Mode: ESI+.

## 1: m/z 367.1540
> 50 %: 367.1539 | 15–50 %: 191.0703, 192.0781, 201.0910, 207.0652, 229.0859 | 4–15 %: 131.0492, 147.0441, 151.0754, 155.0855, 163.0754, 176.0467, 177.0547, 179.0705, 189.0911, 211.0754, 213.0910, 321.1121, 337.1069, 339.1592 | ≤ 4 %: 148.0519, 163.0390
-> The ion is C22H23O5+. Estimated probability 1.00. Collision energy 27.5.
Assigned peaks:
  367.1539 C22H23O5+ precursor
  339.1592 C21H23O4+
  337.1069 C20H17O5+
  321.1121 C20H17O4+
  229.0859 C14H13O3+
  213.0910 C14H13O2+
  211.0754 C14H11O2+
  207.0652 C11H11O4+
  201.0910 C13H13O2+
  192.0781 C11H12O3+•
  191.0703 C11H11O3+
  189.0911 C12H13O2+
  179.0705 C10H11O3+
  177.0547 C10H9O3+
  176.0467 C10H8O3+•
  163.0754 C10H11O2+
  163.0390 C9H7O3+
  155.0855 C12H11+
  151.0754 C9H11O2+
  147.0441 C9H7O2+
  131.0492 C9H7O+

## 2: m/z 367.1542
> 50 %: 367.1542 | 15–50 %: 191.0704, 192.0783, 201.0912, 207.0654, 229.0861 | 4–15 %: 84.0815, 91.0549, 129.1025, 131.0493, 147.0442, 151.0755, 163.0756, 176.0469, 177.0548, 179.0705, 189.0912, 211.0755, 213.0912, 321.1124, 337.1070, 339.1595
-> Precursor ion composition C22H23O5+; no structure assigned. Collision energy 27.5.
Assigned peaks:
  367.1542 C22H23O5+ precursor
  339.1595 C21H23O4+
  337.1070 C20H17O5+
  321.1124 C20H17O4+
  229.0861 C14H13O3+
  213.0912 C14H13O2+
  211.0755 C14H11O2+
  207.0654 C11H11O4+
  201.0912 C13H13O2+
  192.0783 C11H12O3+•
  191.0704 C11H11O3+
  189.0912 C12H13O2+
  179.0705 C10H11O3+
  177.0548 C10H9O3+
  176.0469 C10H8O3+•
  163.0756 C10H11O2+
  151.0755 C9H11O2+
  147.0442 C9H7O2+
  131.0493 C9H7O+
  91.0549 C7H7+

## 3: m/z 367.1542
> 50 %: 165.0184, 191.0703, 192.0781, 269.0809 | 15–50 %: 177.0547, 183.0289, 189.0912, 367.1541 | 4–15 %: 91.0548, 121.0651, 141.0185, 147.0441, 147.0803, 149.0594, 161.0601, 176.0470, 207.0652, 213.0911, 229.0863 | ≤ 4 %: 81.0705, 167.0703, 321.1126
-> The ion is C22H23O5+. Estimated probability 0.99. Collision energy 27.5.
Assigned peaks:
  367.1541 C22H23O5+ precursor
  269.0809 C16H13O4+
  229.0863 C14H13O3+
  213.0911 C14H13O2+
  207.0652 C11H11O4+
  192.0781 C11H12O3+•
  191.0703 C11H11O3+
  189.0912 C12H13O2+
  183.0289 C8H7O5+
  177.0547 C10H9O3+
  165.0184 C8H5O4+
  161.0601 C10H9O2+
  149.0594 C9H9O2+
  147.0803 C10H11O+
  147.0441 C9H7O2+
  141.0185 C6H5O4+
  121.0651 C8H9O+
  91.0548 C7H7+

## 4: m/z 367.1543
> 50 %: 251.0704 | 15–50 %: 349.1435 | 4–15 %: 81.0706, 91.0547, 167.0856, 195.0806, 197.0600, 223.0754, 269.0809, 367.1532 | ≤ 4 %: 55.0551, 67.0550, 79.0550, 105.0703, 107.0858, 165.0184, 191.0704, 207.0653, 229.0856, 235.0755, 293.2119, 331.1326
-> The ion is C22H23O5+. Estimated probability 0.97. Collision energy 27.5.
Assigned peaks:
  367.1532 C22H23O5+ precursor
  349.1435 C22H21O4+
  269.0809 C16H13O4+
  251.0704 C16H11O3+
  223.0754 C15H11O2+
  197.0600 C13H9O2+
  195.0806 C14H11O+
  167.0856 C13H11+
  91.0547 C7H7+
  81.0706 C6H9+

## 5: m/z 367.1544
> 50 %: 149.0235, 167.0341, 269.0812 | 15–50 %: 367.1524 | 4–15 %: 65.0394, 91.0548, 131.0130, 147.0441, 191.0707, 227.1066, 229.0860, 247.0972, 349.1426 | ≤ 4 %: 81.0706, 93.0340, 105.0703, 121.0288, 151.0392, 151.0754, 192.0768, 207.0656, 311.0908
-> The ion is C22H23O5+. Estimated probability 1.00. Collision energy 27.5.
Assigned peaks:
  367.1524 C22H23O5+ precursor
  269.0812 C16H13O4+
  247.0972 C14H15O4+
  229.0860 C14H13O3+
  227.1066 C15H15O2+
  191.0707 C11H11O3+
  167.0341 C8H7O4+
  149.0235 C8H5O3+
  147.0441 C9H7O2+
  91.0548 C7H7+
  65.0394 C5H5+

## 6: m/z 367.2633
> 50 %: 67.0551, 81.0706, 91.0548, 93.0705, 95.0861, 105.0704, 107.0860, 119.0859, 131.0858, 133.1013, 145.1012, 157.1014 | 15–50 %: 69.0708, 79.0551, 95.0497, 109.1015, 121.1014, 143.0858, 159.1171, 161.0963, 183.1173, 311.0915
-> The ion is C25H35O2+. Class: Prenol lipids. Estimated probability 0.99. Collision energy 27.5.
Structure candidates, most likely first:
  CC(C=O)=CC=CC=C(C)C=CC=C(C)C=CC1C(C)=CC(O)CC1(C)C as [M+H]+: 19%
  CC(C=O)=CC=CC=C(C)C=CC=C(C)C=CC1(O)C(C)(C)CCCC1(C)O as [M+H-H2O]+: 8%
  other: 73%
Assigned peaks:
  183.1173 C14H15+
  161.0963 C11H13O+
  159.1171 C12H15+
  157.1014 C12H13+
  145.1012 C11H13+
  143.0858 C11H11+
  133.1013 C10H13+
  131.0858 C10H11+
  121.1014 C9H13+
  119.0859 C9H11+
  109.1015 C8H13+
  107.0860 C8H11+
  105.0704 C8H9+
  95.0861 C7H11+
  95.0497 C6H7O+
  93.0705 C7H9+
  91.0548 C7H7+
  81.0706 C6H9+
  79.0551 C6H7+
  69.0708 C5H9+
  67.0551 C5H7+

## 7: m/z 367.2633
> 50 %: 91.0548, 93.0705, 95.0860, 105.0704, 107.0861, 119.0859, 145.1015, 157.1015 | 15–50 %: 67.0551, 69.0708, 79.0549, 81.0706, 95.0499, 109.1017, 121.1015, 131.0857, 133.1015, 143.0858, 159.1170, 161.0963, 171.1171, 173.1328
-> The ion is C25H35O2+. Class: Prenol lipids. Estimated probability 0.99. Collision energy 27.5.
Structure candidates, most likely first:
  CC(C=O)=CC=CC=C(C)C=CC=C(C)C=CC1C(C)=CC(O)CC1(C)C as [M+H]+: 19%
  CC(C=O)=CC=CC=C(C)C=CC=C(C)C=CC1(O)C(C)(C)CCCC1(C)O as [M+H-H2O]+: 8%
  other: 73%
Assigned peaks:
  173.1328 C13H17+
  171.1171 C13H15+
  161.0963 C11H13O+
  159.1170 C12H15+
  157.1015 C12H13+
  145.1015 C11H13+
  143.0858 C11H11+
  133.1015 C10H13+
  131.0857 C10H11+
  121.1015 C9H13+
  119.0859 C9H11+
  109.1017 C8H13+
  107.0861 C8H11+
  105.0704 C8H9+
  95.0860 C7H11+
  95.0499 C6H7O+
  93.0705 C7H9+
  91.0548 C7H7+
  81.0706 C6H9+
  79.0549 C6H7+
  69.0708 C5H9+
  67.0551 C5H7+

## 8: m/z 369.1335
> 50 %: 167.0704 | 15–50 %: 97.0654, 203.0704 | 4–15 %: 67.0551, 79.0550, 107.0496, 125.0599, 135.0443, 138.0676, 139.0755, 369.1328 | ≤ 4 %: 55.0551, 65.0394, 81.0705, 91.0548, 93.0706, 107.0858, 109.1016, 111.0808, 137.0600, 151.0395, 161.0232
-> Likely formula C21H20O6 ([M+H]+, ion C21H21O6+). Estimated probability 0.82. Collision energy 27.5.
Assigned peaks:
  369.1328 C21H21O6+ precursor
  203.0704 C12H11O3+
  167.0704 C9H11O3+
  139.0755 C8H11O2+
  135.0443 C8H7O2+
  125.0599 C7H9O2+
  107.0496 C7H7O+
  97.0654 C6H9O+
  79.0550 C6H7+
  67.0551 C5H7+

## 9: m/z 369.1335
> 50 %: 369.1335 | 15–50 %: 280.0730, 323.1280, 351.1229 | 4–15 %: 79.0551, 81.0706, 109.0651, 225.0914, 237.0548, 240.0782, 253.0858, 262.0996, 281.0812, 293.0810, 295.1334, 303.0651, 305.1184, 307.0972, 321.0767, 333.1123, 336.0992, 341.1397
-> Likely formula C21H20O6 ([M+H]+, ion C21H21O6+). Estimated probability 0.84. Collision energy 27.5.
Structure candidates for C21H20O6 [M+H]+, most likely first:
  CC1=C(O)c2c(cc3cc(O)c4c(c3c2O)CC(C)OC4=O)C(C)(C)C1=O: 7%
  Primarolide A, COc1c(C)cc2c(c1O)C(=O)OC2c1c(O)ccc2c1OC(C)(C)C=C2: 4%
  other: 89%
Assigned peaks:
  369.1335 C21H21O6+ precursor
  351.1229 C21H19O5+
  341.1397 C20H21O5+
  336.0992 C20H16O5+•
  333.1123 C21H17O4+
  323.1280 C20H19O4+
  321.0767 C19H13O5+
  307.0972 C19H15O4+
  305.1184 C20H17O3+
  303.0651 C19H11O4+
  295.1334 C19H19O3+
  293.0810 C18H13O4+
  281.0812 C17H13O4+
  280.0730 C17H12O4+•
  262.0996 C18H14O2+•
  253.0858 C16H13O3+
  240.0782 C15H12O3+•
  237.0548 C15H9O3+
  225.0914 C15H13O2+
  109.0651 C7H9O+
  81.0706 C6H9+
  79.0551 C6H7+

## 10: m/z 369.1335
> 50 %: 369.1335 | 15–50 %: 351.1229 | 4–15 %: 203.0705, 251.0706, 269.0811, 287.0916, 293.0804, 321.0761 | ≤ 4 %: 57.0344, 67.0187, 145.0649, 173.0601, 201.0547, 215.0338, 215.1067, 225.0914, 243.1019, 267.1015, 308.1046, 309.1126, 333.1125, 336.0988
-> The ion is C21H21O6+. Estimated probability 1.00. Collision energy 27.5.
Assigned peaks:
  369.1335 C21H21O6+ precursor
  351.1229 C21H19O5+
  333.1125 C21H17O4+
  321.0761 C19H13O5+
  309.1126 C19H17O4+
  293.0804 C18H13O4+
  287.0916 C16H15O5+
  269.0811 C16H13O4+
  267.1015 C17H15O3+
  251.0706 C16H11O3+
  243.1019 C15H15O3+
  225.0914 C15H13O2+
  215.1067 C14H15O2+
  215.0338 C12H7O4+
  203.0705 C12H11O3+
  201.0547 C12H9O3+
  173.0601 C11H9O2+
  145.0649 C10H9O+
  67.0187 C4H3O+
  57.0344 C3H5O+

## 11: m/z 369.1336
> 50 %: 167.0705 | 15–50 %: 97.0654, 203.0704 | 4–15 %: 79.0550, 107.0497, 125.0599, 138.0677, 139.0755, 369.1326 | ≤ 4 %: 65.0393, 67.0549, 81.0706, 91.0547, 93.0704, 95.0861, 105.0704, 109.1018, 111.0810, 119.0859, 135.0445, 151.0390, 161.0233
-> Likely formula C21H20O6 ([M+H]+, ion C21H21O6+). Estimated probability 0.82. Collision energy 27.5.
Assigned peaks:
  369.1326 C21H21O6+ precursor
  203.0704 C12H11O3+
  167.0705 C9H11O3+
  139.0755 C8H11O2+
  138.0677 C8H10O2+•
  125.0599 C7H9O2+
  107.0497 C7H7O+
  97.0654 C6H9O+
  79.0550 C6H7+

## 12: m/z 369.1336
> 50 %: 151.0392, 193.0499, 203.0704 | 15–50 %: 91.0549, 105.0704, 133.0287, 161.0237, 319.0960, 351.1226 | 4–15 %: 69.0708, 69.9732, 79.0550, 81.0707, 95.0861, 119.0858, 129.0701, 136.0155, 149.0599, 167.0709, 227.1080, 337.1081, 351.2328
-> Likely formula C21H20O6 ([M+H]+, ion C21H21O6+). Estimated probability 0.90. Collision energy 27.5.
Assigned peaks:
  351.1226 C21H19O5+
  337.1081 C20H17O5+
  319.0960 C20H15O4+
  227.1080 C15H15O2+
  203.0704 C12H11O3+
  193.0499 C10H9O4+
  167.0709 C9H11O3+
  161.0237 C9H5O3+
  151.0392 C8H7O3+
  149.0599 C9H9O2+
  133.0287 C8H5O2+
  129.0701 C10H9+
  119.0858 C9H11+
  105.0704 C8H9+
  95.0861 C7H11+
  91.0549 C7H7+
  81.0707 C6H9+
  79.0550 C6H7+
  69.0708 C5H9+

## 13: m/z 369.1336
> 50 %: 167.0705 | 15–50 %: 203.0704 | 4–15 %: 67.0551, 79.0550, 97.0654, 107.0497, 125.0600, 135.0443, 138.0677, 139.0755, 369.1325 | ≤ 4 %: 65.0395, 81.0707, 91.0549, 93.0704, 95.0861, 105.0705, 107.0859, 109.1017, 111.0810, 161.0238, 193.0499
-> Likely formula C21H20O6 ([M+H]+, ion C21H21O6+). Estimated probability 0.82. Collision energy 27.5.
Assigned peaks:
  369.1325 C21H21O6+ precursor
  203.0704 C12H11O3+
  167.0705 C9H11O3+
  139.0755 C8H11O2+
  135.0443 C8H7O2+
  125.0600 C7H9O2+
  107.0497 C7H7O+
  97.0654 C6H9O+
  79.0550 C6H7+
  67.0551 C5H7+

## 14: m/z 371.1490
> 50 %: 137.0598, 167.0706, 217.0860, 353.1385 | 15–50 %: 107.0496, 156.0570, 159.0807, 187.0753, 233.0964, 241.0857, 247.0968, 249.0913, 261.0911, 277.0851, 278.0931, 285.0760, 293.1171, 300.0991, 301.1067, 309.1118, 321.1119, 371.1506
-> The ion is C21H23O6+. Estimated probability 0.99. Collision energy 27.5.
Assigned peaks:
  371.1506 C21H23O6+ precursor
  353.1385 C21H21O5+
  321.1119 C20H17O4+
  309.1118 C19H17O4+
  301.1067 C17H17O5+
  300.0991 C17H16O5+•
  293.1171 C19H17O3+
  285.0760 C16H13O5+
  261.0911 C18H13O2+
  249.0913 C17H13O2+
  247.0968 C14H15O4+
  241.0857 C15H13O3+
  233.0964 C17H13O+
  217.0860 C13H13O3+
  187.0753 C12H11O2+
  167.0706 C9H11O3+
  159.0807 C11H11O+
  156.0570 C11H8O+•
  137.0598 C8H9O2+
  107.0496 C7H7O+

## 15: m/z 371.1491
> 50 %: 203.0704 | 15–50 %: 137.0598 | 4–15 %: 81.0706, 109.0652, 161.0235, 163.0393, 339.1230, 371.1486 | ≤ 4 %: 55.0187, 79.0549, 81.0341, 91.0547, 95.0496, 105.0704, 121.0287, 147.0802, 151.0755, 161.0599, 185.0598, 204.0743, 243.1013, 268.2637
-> The ion is C21H23O6+. Estimated probability 0.98. Collision energy 27.5.
Assigned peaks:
  371.1486 C21H23O6+ precursor
  339.1230 C20H19O5+
  203.0704 C12H11O3+
  163.0393 C9H7O3+
  161.0235 C9H5O3+
  137.0598 C8H9O2+
  109.0652 C7H9O+
  81.0706 C6H9+

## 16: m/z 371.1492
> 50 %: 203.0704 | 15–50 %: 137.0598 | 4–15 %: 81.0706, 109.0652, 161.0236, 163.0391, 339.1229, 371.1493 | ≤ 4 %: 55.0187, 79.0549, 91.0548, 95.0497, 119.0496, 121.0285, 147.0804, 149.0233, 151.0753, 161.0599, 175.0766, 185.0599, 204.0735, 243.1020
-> The ion is C21H23O6+. Estimated probability 0.98. Collision energy 27.5.
Assigned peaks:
  371.1493 C21H23O6+ precursor
  339.1229 C20H19O5+
  203.0704 C12H11O3+
  163.0391 C9H7O3+
  161.0236 C9H5O3+
  137.0598 C8H9O2+
  109.0652 C7H9O+
  81.0706 C6H9+

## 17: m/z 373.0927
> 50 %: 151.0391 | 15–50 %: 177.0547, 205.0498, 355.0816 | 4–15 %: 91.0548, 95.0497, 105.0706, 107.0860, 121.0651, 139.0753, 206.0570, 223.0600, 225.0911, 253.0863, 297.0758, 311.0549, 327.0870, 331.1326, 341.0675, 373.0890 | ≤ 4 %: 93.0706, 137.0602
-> Precursor ion composition C19H17O8+; no structure assigned. Collision energy 27.5.
Assigned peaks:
  373.0890 C19H17O8+ precursor
  355.0816 C19H15O7+
  327.0870 C18H15O6+
  311.0549 C17H11O6+
  297.0758 C17H13O5+
  253.0863 C16H13O3+
  225.0911 C15H13O2+
  223.0600 C11H11O5+
  205.0498 C11H9O4+
  177.0547 C10H9O3+
  151.0391 C8H7O3+
  139.0753 C8H11O2+
  121.0651 C8H9O+
  107.0860 C8H11+
  105.0706 C8H9+
  95.0497 C6H7O+
  91.0548 C7H7+

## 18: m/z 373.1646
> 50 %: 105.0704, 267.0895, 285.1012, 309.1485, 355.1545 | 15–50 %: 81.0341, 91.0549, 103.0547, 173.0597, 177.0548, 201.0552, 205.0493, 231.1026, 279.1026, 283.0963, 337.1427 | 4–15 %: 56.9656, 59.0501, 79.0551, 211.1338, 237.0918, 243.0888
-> Likely formula C21H24O6 ([M+H]+, ion C21H25O6+). Class: Stilbenes. Estimated probability 0.95. Collision energy 27.5.
Assigned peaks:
  355.1545 C21H23O5+
  309.1485 C20H21O3+
  283.0963 C17H15O4+
  279.1026 C18H15O3+
  237.0918 C16H13O2+
  231.1026 C14H15O3+
  211.1338 C12H19O3+
  205.0493 C11H9O4+
  201.0552 C12H9O3+
  177.0548 C10H9O3+
  173.0597 C11H9O2+
  105.0704 C8H9+
  103.0547 C8H7+
  91.0549 C7H7+
  81.0341 C5H5O+
  79.0551 C6H7+
  59.0501 C3H7O+

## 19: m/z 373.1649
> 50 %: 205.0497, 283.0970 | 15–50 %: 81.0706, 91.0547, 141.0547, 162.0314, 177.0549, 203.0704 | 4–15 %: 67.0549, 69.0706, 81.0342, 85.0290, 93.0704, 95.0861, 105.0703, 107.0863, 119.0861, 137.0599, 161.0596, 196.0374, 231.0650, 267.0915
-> Best ion formula, uncertain: C21H25O6+. Estimated probability 0.89. Collision energy 27.5.
Assigned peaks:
  283.0970 C17H15O4+
  231.0650 C13H11O4+
  205.0497 C11H9O4+
  203.0704 C12H11O3+
  196.0374 C9H8O5+•
  177.0549 C10H9O3+
  162.0314 C9H6O3+•
  161.0596 C10H9O2+
  141.0547 C7H9O3+
  137.0599 C8H9O2+
  119.0861 C9H11+
  107.0863 C8H11+
  105.0703 C8H9+
  95.0861 C7H11+
  93.0704 C7H9+
  91.0547 C7H7+
  85.0290 C4H5O2+
  81.0706 C6H9+
  81.0342 C5H5O+
  69.0706 C5H9+
  67.0549 C5H7+

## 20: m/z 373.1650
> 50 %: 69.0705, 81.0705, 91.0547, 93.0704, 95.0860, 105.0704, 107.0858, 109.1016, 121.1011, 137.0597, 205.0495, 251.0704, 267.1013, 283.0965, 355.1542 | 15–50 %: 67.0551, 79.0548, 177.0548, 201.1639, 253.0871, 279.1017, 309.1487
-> Level 4: C21H25O6+. Collision energy 27.5.
Assigned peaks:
  355.1542 C21H23O5+
  309.1487 C20H21O3+
  283.0965 C17H15O4+
  279.1017 C18H15O3+
  267.1013 C17H15O3+
  253.0871 C16H13O3+
  205.0495 C11H9O4+
  201.1639 C15H21+
  177.0548 C10H9O3+
  137.0597 C8H9O2+
  121.1011 C9H13+
  109.1016 C8H13+
  107.0858 C8H11+
  105.0704 C8H9+
  95.0860 C7H11+
  93.0704 C7H9+
  91.0547 C7H7+
  81.0705 C6H9+
  79.0548 C6H7+
  69.0705 C5H9+
  67.0551 C5H7+

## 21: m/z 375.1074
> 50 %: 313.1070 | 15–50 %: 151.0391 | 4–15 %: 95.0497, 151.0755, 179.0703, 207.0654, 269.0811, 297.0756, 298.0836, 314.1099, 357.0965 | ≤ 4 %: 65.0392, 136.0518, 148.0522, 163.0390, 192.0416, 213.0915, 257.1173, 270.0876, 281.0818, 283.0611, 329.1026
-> Likely formula C19H18O8 ([M+H]+, ion C19H19O8+). Estimated probability 0.96. Collision energy 27.5.
Assigned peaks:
  357.0965 C19H17O7+
  313.1070 C18H17O5+
  297.0756 C17H13O5+
  269.0811 C16H13O4+
  207.0654 C11H11O4+
  179.0703 C10H11O3+
  151.0755 C9H11O2+
  151.0391 C8H7O3+
  95.0497 C6H7O+

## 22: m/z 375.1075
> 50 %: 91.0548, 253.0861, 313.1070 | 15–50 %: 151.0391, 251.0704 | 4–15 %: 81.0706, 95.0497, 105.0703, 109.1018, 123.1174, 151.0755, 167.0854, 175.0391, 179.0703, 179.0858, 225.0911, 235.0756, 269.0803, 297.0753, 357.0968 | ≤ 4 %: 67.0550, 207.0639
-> Likely formula C19H18O8 ([M+H]+, ion C19H19O8+). Estimated probability 1.00. Collision energy 27.5.
Assigned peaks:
  357.0968 C19H17O7+
  313.1070 C18H17O5+
  297.0753 C17H13O5+
  269.0803 C16H13O4+
  253.0861 C16H13O3+
  251.0704 C16H11O3+
  235.0756 C16H11O2+
  225.0911 C15H13O2+
  179.0858 C14H11+
  179.0703 C10H11O3+
  175.0391 C10H7O3+
  167.0854 C13H11+
  151.0755 C9H11O2+
  151.0391 C8H7O3+
  109.1018 C8H13+
  105.0703 C8H9+
  95.0497 C6H7O+
  91.0548 C7H7+
  81.0706 C6H9+

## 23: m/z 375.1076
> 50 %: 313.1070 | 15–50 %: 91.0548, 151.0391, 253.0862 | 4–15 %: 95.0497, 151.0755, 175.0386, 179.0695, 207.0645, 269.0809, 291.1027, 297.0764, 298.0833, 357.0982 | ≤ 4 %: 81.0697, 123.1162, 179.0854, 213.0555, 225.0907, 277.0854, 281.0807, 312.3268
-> Likely formula C19H18O8 ([M+H]+, ion C19H19O8+). Estimated probability 0.96. Collision energy 27.5.
Assigned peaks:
  357.0982 C19H17O7+
  313.1070 C18H17O5+
  297.0764 C17H13O5+
  269.0809 C16H13O4+
  253.0862 C16H13O3+
  175.0386 C10H7O3+
  151.0755 C9H11O2+
  151.0391 C8H7O3+
  95.0497 C6H7O+
  91.0548 C7H7+

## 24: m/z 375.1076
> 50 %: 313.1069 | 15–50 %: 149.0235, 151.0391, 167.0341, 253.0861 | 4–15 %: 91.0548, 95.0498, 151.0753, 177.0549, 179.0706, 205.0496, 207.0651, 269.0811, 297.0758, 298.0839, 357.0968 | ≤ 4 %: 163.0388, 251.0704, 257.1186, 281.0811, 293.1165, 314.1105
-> Likely formula C19H18O8 ([M+H]+, ion C19H19O8+). Estimated probability 0.95. Collision energy 27.5.
Assigned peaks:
  357.0968 C19H17O7+
  313.1069 C18H17O5+
  297.0758 C17H13O5+
  269.0811 C16H13O4+
  253.0861 C16H13O3+
  207.0651 C11H11O4+
  205.0496 C11H9O4+
  179.0706 C10H11O3+
  177.0549 C10H9O3+
  167.0341 C8H7O4+
  151.0753 C9H11O2+
  151.0391 C8H7O3+
  149.0235 C8H5O3+
  95.0498 C6H7O+
  91.0548 C7H7+

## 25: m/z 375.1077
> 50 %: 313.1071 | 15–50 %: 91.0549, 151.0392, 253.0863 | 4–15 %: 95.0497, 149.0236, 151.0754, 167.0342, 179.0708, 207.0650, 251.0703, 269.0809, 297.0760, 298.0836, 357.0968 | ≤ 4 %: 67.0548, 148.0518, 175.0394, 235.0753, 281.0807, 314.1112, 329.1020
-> Likely formula C19H18O8 ([M+H]+, ion C19H19O8+). Estimated probability 0.96. Collision energy 27.5.
Assigned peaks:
  357.0968 C19H17O7+
  313.1071 C18H17O5+
  297.0760 C17H13O5+
  269.0809 C16H13O4+
  253.0863 C16H13O3+
  251.0703 C16H11O3+
  207.0650 C11H11O4+
  179.0708 C10H11O3+
  167.0342 C8H7O4+
  151.0754 C9H11O2+
  151.0392 C8H7O3+
  149.0236 C8H5O3+
  95.0497 C6H7O+
  91.0549 C7H7+

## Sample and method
Source given for the study: Amorpha fruticosa
Acquired on: Q Exactive
Study: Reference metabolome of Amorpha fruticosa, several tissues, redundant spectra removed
